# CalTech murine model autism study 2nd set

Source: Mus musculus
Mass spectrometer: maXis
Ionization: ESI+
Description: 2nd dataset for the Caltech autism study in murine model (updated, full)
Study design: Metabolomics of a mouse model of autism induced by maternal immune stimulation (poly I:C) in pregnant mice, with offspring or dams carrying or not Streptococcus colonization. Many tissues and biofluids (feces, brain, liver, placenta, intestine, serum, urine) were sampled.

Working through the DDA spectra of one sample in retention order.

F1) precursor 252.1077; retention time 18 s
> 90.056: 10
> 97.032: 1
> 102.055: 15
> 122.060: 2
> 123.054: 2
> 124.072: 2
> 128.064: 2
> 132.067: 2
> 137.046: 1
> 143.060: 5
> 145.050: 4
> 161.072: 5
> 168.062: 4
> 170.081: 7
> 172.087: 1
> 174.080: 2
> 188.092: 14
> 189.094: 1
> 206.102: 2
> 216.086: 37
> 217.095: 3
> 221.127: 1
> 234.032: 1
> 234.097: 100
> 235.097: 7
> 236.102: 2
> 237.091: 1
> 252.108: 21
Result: Ion C9H18NO7+, likely [M+H]+ of C9H17NO7; structure open. Confidence 0.97.
Annotated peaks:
90.056 = C3H8NO2+
102.055 = C4H8NO2+
145.050 = C6H9O4+
170.081 = C8H12NO3+ (loss of CH6O4)
188.092 = C8H14NO4+ (loss of CH2O2 + H2O)
216.086 = C9H14NO5+ (loss of 2 H2O)
234.097 = C9H16NO6+ (loss of H2O)
252.108 = C9H18NO7+ (precursor)
Structure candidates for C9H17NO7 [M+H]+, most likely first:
N-(1-Deoxy-1-fructosyl)alanine, CC(NCC1(O)OC(CO)C(O)C1O)C(=O)O 0.21
N-(1-deoxy-fructopyranos-1-yl)-alanine betaine, CC(NCC1(O)OCC(O)C(O)C1O)C(=O)O 0.16
CC(NC(C=O)C(O)C(O)C(O)CO)C(=O)O 0.14
CC(NCC(=O)C(O)C(O)C(O)CO)C(=O)O 0.04
none of these 0.45

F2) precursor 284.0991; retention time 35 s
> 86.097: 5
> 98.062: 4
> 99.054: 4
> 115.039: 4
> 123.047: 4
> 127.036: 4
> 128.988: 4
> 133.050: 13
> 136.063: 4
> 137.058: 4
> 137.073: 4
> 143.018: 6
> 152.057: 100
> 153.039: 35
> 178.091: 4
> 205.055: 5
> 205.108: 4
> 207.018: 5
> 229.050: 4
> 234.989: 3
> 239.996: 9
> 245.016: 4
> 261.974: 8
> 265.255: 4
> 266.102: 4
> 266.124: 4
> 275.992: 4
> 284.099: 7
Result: Ion C10H14N5O5+, likely [M+H]+ of C10H13N5O5; structure open. Confidence 0.92.
Annotated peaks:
152.057 = C5H6N5O+
284.099 = C10H14N5O5+ (precursor)
Structure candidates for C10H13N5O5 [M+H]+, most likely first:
Guanosine, Nc1nc2c(ncn2C2OC(CO)C(O)C2O)c(=O)[nH]1 0.16
Crotonoside, Nc1nc(O)nc2c1ncn2C1OC(CO)C(O)C1O 0.06
OCC1OC(n2cnc3c(NO)ncnc32)C(O)C1O 0.04
none of these 0.74

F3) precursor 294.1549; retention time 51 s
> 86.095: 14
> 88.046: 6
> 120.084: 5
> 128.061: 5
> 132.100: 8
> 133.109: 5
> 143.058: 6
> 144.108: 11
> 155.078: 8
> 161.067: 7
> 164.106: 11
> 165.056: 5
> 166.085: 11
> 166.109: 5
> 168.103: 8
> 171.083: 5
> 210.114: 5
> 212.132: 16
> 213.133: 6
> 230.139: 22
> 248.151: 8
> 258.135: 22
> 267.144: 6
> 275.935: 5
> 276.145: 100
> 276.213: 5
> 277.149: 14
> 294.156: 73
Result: Ion C12H24NO7+, likely [M+H]+ of C12H23NO7; structure open. Confidence 0.99.
Annotated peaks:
164.106 = C10H14NO+
165.056 = C9H9O3+
168.103 = C9H14NO2+
210.114 = C11H16NO3+ (loss of CH8O4)
230.139 = C11H20NO4+ (loss of CH2O2 + H2O)
258.135 = C12H20NO5+ (loss of 2 H2O)
267.144 = C11H23O7+ (loss of HCN)
276.145 = C12H22NO6+ (loss of H2O)
294.156 = C12H24NO7+ (precursor)

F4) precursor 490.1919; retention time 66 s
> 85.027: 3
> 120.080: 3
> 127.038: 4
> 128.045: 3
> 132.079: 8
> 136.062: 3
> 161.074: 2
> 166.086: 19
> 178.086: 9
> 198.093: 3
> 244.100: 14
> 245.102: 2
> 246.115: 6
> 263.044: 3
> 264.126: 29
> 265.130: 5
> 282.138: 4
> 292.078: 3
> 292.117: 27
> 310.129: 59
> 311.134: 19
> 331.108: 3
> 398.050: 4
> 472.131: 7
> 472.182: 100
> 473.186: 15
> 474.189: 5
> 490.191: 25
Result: Ion C21H32NO12+, likely [M+H]+ of C21H31NO12; structure open. Confidence 0.98.
Annotated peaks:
127.038 = C6H7O3+
166.086 = C9H12NO2+
178.086 = C10H12NO2+
292.117 = C15H18NO5+
310.129 = C15H20NO6+
472.182 = C21H30NO11+ (loss of H2O)
490.191 = C21H32NO12+ (precursor)
Structure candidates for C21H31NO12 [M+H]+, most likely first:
O=C(O)C(Cc1ccccc1)NCC1(O)OCC(O)C(OC2OC(CO)C(O)C(O)C2O)C1O 0.30
O=C(O)C(Cc1ccccc1)NCC1(O)OC(CO)C(OC2OC(CO)C(O)C(O)C2O)C1O (in silico) 0.05
none of these 0.65

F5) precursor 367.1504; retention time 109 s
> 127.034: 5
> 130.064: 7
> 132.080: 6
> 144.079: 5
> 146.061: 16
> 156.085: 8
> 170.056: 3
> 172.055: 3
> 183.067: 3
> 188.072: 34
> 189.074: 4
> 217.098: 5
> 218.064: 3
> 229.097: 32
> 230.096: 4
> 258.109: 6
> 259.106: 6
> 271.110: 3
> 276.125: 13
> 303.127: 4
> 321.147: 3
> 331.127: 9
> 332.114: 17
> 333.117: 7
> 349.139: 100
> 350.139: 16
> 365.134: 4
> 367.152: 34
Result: Ion C17H23N2O7+, likely [M+H]+ of C17H22N2O7; structure open. Confidence 0.94.
Annotated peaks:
130.064 = C9H8N+
132.080 = C9H10N+
146.061 = C9H8NO+
217.098 = C12H13N2O2+
229.097 = C13H13N2O2+
331.127 = C17H19N2O5+ (loss of 2 H2O)
332.114 = C17H18NO6+ (loss of H2O + NH3)
349.139 = C17H21N2O6+ (loss of H2O)
367.152 = C17H23N2O7+ (precursor)

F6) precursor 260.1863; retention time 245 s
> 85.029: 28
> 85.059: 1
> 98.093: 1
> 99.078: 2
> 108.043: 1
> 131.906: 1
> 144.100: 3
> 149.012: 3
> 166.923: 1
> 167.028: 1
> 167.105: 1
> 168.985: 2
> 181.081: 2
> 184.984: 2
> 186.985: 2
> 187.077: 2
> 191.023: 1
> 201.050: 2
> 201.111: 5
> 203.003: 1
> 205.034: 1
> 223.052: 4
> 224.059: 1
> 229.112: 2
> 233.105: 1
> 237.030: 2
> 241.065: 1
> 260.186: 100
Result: Composition C13H26NO4+; not identified further. Confidence 0.99.
Annotated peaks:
85.029 = C4H5O2+
201.111 = C10H17O4+ (loss of C3H9N)
260.186 = C13H26NO4+ (precursor)

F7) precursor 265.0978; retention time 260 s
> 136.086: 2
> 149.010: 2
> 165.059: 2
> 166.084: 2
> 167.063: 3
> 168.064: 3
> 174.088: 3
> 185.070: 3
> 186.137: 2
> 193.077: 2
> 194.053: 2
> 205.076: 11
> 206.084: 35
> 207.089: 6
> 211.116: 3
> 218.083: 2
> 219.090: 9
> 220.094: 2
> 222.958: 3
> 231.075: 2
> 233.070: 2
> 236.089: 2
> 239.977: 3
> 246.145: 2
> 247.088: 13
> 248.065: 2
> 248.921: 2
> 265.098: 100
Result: Ion C16H13N2O2+, likely [M+H]+ of C16H12N2O2; structure open. Confidence 0.96.
Annotated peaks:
193.077 = C13H9N2+ (loss of C3H4O2)
205.076 = C14H9N2+ (loss of C2H4O2)
206.084 = C14H10N2+•
233.070 = C15H9N2O+ (loss of CH4O)
247.088 = C16H11N2O+ (loss of H2O)
265.098 = C16H13N2O2+ (precursor)
Structure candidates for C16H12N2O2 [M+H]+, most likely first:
Perlolyrine, OCc1ccc(-c2nccc3c2[nH]c2ccccc23)o1 0.47
OCc1ccc(-c2nccc3[nH]c4ccccc4c23)o1 0.18
[2-(9H-pyrido[3,4-b]indol-1-yl)furan-3-yl]methanol, OCc1ccoc1-c1nccc2c1[nH]c1ccccc12 0.06
none of these 0.29

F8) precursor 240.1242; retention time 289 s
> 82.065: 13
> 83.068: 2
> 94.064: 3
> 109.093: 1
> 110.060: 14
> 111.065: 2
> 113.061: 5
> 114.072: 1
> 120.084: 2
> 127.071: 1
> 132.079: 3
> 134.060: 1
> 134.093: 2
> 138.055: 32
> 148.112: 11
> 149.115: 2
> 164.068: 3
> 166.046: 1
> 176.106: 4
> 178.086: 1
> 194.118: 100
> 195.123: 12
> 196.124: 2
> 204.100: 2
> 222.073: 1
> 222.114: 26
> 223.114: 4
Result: Ion C12H18NO4+, likely [M+H]+ of C12H17NO4; structure open. Confidence 0.98.
Annotated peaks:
82.065 = C5H8N+
110.060 = C6H8NO+
113.061 = C6H9O2+
138.055 = C7H8NO2+
148.112 = C10H14N+ (loss of C2H4O4)
194.118 = C11H16NO2+ (loss of CH2O2)
222.114 = C12H16NO3+ (loss of H2O)
